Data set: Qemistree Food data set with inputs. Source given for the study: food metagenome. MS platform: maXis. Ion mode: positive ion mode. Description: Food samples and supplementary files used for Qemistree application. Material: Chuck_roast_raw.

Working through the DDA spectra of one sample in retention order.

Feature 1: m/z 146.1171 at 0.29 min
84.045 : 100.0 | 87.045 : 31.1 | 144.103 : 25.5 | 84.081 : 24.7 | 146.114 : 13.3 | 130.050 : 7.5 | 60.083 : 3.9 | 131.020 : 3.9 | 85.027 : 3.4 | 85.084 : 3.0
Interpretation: Fragments: 87.045 C4H7O2+, 84.045 C4H6NO+. The ion is C7H16NO2+. (p = 1.00)

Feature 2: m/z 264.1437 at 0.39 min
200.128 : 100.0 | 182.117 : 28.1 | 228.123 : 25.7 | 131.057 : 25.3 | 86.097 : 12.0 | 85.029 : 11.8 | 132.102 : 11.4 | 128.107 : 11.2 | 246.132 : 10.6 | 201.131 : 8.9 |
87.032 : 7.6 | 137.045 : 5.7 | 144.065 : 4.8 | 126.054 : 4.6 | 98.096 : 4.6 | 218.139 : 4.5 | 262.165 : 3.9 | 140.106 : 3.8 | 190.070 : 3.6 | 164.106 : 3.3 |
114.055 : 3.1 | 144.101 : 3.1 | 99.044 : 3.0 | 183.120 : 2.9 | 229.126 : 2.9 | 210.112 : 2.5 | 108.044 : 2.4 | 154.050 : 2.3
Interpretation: Fragments: 228.123 C11H18NO4+, 200.128 C10H18NO3+, 182.117 C10H16NO2+. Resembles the [M+H]+ spectrum of a known compound (CC(C)(C)C(N)C(=O)OCC(=O)C(O)C(O)C(O)CO, m/z 294.1547); the precursor differs by -CH2O. So [M+H]+ of C11H21NO6. The scaffold is a hypothesis.

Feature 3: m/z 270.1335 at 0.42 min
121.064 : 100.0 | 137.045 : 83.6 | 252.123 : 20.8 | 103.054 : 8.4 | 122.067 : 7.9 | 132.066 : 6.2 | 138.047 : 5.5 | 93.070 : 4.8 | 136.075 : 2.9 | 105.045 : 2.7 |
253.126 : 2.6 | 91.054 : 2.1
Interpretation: Fragment formulas: 137.045 C4H9O5+, 121.064 C8H9O+. Likely formula C13H19NO5 ([M+H]+, ion C13H20NO5+). (p = 0.96)

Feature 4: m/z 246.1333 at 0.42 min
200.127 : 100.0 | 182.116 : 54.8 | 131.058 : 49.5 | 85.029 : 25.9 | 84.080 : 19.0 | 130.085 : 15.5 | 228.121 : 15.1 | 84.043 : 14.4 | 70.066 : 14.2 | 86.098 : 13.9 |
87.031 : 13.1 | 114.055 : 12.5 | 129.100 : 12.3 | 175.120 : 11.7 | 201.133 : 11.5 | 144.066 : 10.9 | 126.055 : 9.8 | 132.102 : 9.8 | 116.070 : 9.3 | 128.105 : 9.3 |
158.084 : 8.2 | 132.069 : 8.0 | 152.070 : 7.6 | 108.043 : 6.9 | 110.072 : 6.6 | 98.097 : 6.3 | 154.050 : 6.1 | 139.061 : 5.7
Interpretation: Assigned ions: 228.121 C11H18NO4+, 200.127 C10H18NO3+, 182.116 C10H16NO2+, 130.085 C6H12NO2+, 85.029 C4H5O2+, 84.080 C5H10N+. The ion is C11H20NO5+. Likely class: Carboxylic acids and derivatives. (p = 0.99).
Structure candidates for C11H19NO5 [M+H]+, most likely first: CC(C)CC(C(=O)O)N1CC(O)CC1C(=O)O (0.11) | not listed (0.89)

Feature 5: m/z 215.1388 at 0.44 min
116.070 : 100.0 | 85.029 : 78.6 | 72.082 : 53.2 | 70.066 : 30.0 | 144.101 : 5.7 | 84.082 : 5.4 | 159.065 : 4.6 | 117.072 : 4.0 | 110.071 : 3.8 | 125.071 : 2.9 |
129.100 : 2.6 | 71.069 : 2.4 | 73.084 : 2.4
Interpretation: Tentative: Valylproline (C10H18N2O3, [M+H]+), CC(C)C(N)C(=O)N1CCCC1C(=O)O, or a close isomer.

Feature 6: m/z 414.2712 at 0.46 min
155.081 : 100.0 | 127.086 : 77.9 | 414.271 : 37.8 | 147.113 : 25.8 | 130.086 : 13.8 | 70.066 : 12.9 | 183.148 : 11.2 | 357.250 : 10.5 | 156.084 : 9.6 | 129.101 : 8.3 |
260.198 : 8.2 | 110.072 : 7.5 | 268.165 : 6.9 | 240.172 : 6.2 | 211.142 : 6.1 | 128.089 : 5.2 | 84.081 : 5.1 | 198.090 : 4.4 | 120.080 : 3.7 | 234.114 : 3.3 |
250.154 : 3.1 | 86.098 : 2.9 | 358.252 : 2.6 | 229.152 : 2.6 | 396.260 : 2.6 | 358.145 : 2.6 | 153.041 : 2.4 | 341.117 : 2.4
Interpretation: Peaks explained: 183.148 C10H19N2O+, 155.081 C7H11N2O2+, 147.113 C6H15N2O2+, 130.086 C6H12NO2+, 127.086 C6H11N2O+, 70.066 C4H8N+. Likely formula C19H35N5O5 ([M+H]+, ion C19H36N5O5+). (p = 0.98).
Structure candidates for C19H35N5O5 [M+H]+, most likely first: CC(C)CC(NC(=O)C1CCCN1C(=O)CN)C(=O)NC(CCCCN)C(=O)O (in silico) (0.17) | CCC(C)C(NC(=O)C1CCCN1C(=O)CN)C(=O)NC(CCCCN)C(=O)O (in silico) (0.06) | not listed (0.77)

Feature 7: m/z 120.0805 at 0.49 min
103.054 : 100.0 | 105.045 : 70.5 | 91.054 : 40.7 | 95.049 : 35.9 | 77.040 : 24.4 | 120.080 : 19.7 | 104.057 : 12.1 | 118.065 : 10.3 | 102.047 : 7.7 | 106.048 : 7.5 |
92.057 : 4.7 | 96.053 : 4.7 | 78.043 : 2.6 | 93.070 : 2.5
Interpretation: Main product ions: 103.054 C8H7+, 91.054 C7H7+, 77.040 C6H5+. The ion is C8H10N+. (p = 1.00)

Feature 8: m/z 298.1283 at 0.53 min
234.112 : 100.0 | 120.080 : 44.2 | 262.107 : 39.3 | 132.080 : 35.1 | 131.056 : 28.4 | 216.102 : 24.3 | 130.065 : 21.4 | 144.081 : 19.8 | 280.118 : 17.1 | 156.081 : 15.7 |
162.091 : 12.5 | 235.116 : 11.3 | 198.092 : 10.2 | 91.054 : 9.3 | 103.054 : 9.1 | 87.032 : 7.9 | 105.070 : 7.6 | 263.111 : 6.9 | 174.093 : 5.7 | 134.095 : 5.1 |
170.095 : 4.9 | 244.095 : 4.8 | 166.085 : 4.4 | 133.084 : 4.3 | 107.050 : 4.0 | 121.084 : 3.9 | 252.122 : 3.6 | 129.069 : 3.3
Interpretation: Main product ions: 262.107 C14H16NO4+, 234.112 C13H16NO3+, 120.080 C8H10N+. Likely formula C14H19NO6 ([M+H]+, ion C14H20NO6+). (p = 0.99).
Structure candidates for C14H19NO6 [M+H]+, most likely first: O=C(O)C(Cc1ccccc1)NCC1(O)OCC(O)C1O (0.28) | O=CC(NC(Cc1ccccc1)C(=O)O)C(O)C(O)CO (in silico) (0.05) | O=C(O)C(Cc1ccccc1)N=CC(O)C(O)C(O)CO (in silico) (0.03) | not listed (0.64)

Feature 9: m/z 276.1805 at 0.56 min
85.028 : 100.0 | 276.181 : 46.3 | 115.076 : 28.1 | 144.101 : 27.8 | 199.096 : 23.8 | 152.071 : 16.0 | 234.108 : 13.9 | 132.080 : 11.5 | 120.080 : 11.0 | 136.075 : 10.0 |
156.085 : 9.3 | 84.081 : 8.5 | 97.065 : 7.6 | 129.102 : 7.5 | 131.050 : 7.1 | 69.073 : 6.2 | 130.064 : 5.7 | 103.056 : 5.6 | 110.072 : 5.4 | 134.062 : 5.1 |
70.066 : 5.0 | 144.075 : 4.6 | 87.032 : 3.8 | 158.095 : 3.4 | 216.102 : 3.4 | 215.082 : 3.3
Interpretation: [M+H]+ of CAR 6:0;O, C13H25NO5 (rule-based lipid annotation).

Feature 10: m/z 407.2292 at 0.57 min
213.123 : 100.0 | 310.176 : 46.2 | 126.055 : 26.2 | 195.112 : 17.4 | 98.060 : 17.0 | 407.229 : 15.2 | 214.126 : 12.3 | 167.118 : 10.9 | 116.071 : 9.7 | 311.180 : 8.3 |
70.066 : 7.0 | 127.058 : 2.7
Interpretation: Assigned ions: 310.176 C15H24N3O4+, 213.123 C10H17N2O3+, 195.112 C10H15N2O2+, 126.055 C6H8NO2+. Likely formula C20H30N4O5 ([M+H]+, ion C20H31N4O5+). (p = 0.99).
Structure candidates for C20H30N4O5 [M+H]+, most likely first: O=C(O)C1CCCN1C(=O)C1CCCN1C(=O)C1CCCN1C(=O)C1CCCN1 (in silico) (0.22) | O=C(OC(=O)C1CCCN1C(=O)C1CCCN1)C1CCCN1C(=O)C1CCCN1 (0.04) | not listed (0.74)

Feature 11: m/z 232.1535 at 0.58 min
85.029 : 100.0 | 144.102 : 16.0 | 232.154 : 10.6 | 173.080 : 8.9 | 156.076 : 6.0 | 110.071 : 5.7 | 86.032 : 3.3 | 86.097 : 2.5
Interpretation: Fragments: 173.080 C8H13O4+, 144.102 C7H14NO2+, 85.029 C4H5O2+. Fragments are those of a acylcarnitine. Mass fits CAR 4:0, C11H21NO4, as [M+H]+. Branching and the place of the chain on the backbone are not determined.

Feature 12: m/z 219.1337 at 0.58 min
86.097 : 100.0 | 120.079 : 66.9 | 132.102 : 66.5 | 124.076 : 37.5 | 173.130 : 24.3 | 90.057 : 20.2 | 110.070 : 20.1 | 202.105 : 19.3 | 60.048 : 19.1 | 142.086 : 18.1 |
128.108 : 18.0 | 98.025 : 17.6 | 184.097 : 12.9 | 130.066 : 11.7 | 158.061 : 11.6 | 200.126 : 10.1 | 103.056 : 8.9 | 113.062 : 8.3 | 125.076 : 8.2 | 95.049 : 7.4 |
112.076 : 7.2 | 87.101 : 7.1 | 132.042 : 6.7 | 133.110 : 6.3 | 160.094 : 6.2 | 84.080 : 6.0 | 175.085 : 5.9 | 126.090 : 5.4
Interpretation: Fragments: 120.079 C8H10N+, 86.097 C5H12N+. Likely formula C9H18N2O4 ([M+H]+, ion C9H19N2O4+). Likely class: Carboxylic acids and derivatives. (p = 0.97)

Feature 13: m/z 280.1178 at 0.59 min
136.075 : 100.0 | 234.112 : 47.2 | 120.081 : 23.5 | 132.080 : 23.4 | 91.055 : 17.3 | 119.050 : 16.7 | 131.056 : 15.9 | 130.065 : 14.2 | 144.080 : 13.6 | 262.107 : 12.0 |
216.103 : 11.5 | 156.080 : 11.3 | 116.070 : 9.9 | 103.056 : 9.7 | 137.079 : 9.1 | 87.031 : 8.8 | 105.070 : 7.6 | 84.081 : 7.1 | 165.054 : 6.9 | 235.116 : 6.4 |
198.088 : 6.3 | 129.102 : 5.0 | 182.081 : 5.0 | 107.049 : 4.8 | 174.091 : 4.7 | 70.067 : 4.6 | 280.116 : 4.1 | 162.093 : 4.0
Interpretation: Assigned ions: 234.112 C13H16NO3+, 136.075 C8H10NO+, 120.081 C8H10N+. The ion is C14H18NO5+. (p = 1.00) Co-elutes with 8, which gives this ion as a fragment: possibly formed in the source.

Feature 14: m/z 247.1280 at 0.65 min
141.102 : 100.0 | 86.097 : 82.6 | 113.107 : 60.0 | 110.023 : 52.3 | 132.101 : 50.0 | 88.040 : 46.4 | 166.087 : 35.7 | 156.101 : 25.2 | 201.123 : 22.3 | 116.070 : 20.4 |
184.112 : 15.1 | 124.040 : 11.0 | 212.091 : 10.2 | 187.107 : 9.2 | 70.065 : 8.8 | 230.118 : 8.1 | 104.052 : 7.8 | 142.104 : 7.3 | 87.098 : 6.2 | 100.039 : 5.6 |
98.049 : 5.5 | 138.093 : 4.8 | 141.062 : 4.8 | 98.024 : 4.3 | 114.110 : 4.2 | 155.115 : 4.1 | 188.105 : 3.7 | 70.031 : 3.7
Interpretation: Characteristic ions: 86.097 leucine/isoleucine immonium. C10H18N2O5, [M+H]+: aspartylleucine or an isomer (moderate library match). CC(C)CC(NC(=O)C(N)CC(=O)O)C(=O)O

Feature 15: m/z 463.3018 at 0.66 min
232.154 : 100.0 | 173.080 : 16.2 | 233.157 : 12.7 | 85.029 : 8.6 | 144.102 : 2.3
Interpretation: Fragments: 232.154 C11H22NO4+, 173.080 C8H13O4+, 85.029 C4H5O2+. The ion is C22H43N2O8+. (p = 0.97)

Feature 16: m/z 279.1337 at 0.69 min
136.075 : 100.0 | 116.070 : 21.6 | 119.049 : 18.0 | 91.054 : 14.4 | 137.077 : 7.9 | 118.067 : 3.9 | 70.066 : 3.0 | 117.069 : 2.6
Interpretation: Peaks explained: 136.075 C8H10NO+, 116.070 C5H10NO2+. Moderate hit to tyrosyl-proline, NC(Cc1ccc(O)cc1)C(=O)N1CCCC1C(=O)O; C14H18N2O4 as [M+H]+. The formula is firmer than the structure.

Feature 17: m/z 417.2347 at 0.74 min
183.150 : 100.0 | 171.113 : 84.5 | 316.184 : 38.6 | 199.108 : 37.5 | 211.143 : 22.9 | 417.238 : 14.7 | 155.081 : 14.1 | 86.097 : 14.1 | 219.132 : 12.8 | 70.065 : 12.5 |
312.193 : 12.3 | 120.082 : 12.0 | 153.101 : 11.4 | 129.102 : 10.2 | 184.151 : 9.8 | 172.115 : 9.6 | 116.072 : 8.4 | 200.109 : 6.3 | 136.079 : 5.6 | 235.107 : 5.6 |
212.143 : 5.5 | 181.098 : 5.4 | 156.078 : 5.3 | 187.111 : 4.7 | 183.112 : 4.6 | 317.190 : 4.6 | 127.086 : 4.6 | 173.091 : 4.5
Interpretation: Peaks explained: 316.184 C14H26N3O5+, 199.108 C9H15N2O3+, 183.150 C10H19N2O+, 171.113 C8H15N2O2+. Likely formula C18H32N4O7 ([M+H]+, ion C18H33N4O7+). (p = 0.99).
Structure candidates for C18H32N4O7 [M+H]+, most likely first: CC(C)CC(NC(=O)C1CCCN1C(=O)C(N)C(C)O)C(=O)NC(CO)C(=O)O (in silico) (0.08) | CCC(C)C(NC(=O)C1CCCN1C(=O)C(N)C(C)O)C(=O)NC(CO)C(=O)O (in silico) (0.07) | not listed (0.85)

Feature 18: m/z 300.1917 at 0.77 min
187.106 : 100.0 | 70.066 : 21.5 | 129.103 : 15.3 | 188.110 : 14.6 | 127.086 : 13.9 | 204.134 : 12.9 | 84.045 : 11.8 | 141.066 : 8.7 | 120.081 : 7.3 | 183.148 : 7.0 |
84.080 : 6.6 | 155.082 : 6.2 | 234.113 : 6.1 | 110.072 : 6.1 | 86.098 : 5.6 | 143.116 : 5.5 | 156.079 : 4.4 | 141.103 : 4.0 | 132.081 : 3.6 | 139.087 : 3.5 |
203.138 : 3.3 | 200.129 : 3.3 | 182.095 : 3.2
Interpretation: Main product ions: 187.106 C8H15N2O3+, 129.103 C6H13N2O+, 127.086 C6H11N2O+, 70.066 C4H8N+. Likely formula C14H25N3O4 ([M+H]+, ion C14H26N3O4+). (p = 0.94).
Structure candidates for C14H25N3O4 [M+H]+, most likely first: Ile-Pro-Ala, CCC(C)C(N)C(=O)N1CCCC1C(=O)NC(C)C(=O)O (0.06) | Leu-Pro-Ala, CC(C)CC(N)C(=O)N1CCCC1C(=O)NC(C)C(=O)O (0.04) | not listed (0.90)

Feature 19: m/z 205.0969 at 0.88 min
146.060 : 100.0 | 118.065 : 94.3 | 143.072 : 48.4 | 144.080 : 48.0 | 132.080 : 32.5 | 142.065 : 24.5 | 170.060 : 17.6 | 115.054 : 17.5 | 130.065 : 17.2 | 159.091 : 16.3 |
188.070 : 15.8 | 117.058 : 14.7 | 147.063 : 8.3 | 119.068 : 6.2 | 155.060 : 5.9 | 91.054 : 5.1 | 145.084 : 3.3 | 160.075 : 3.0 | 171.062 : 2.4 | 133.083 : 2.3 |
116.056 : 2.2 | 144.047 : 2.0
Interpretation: Peaks explained: 146.060 C9H8NO+, 118.065 C8H8N+. C11H12N2O2, seen as [M+H]+. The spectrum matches Tryptophan, NC(Cc1c[nH]c2ccccc12)C(=O)O (MSI level 2).

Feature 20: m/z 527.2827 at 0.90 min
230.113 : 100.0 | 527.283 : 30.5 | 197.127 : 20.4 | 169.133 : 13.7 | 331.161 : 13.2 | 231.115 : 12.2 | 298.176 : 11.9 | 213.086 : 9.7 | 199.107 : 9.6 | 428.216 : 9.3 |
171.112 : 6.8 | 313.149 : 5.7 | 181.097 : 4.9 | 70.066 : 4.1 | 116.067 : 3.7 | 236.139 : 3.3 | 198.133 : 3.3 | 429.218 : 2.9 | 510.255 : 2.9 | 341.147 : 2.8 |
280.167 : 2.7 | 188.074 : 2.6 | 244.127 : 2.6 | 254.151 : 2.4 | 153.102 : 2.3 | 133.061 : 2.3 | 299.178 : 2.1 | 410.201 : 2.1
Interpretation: Fragments: 230.113 C9H16N3O4+, 199.107 C9H15N2O3+, 197.127 C10H17N2O2+, 169.133 C9H17N2O+. Likely formula C23H38N6O8 ([M+H]+, ion C23H39N6O8+). (p = 0.97).
Structure candidates for C23H38N6O8 [M+H]+, most likely first: CC(C)C(N)C(=O)N1CCCC1C(=O)NC(C(=O)N1CCCC1C(=O)NC(CC(N)=O)C(=O)O)C(C)O (in silico) (0.20) | not listed (0.80)
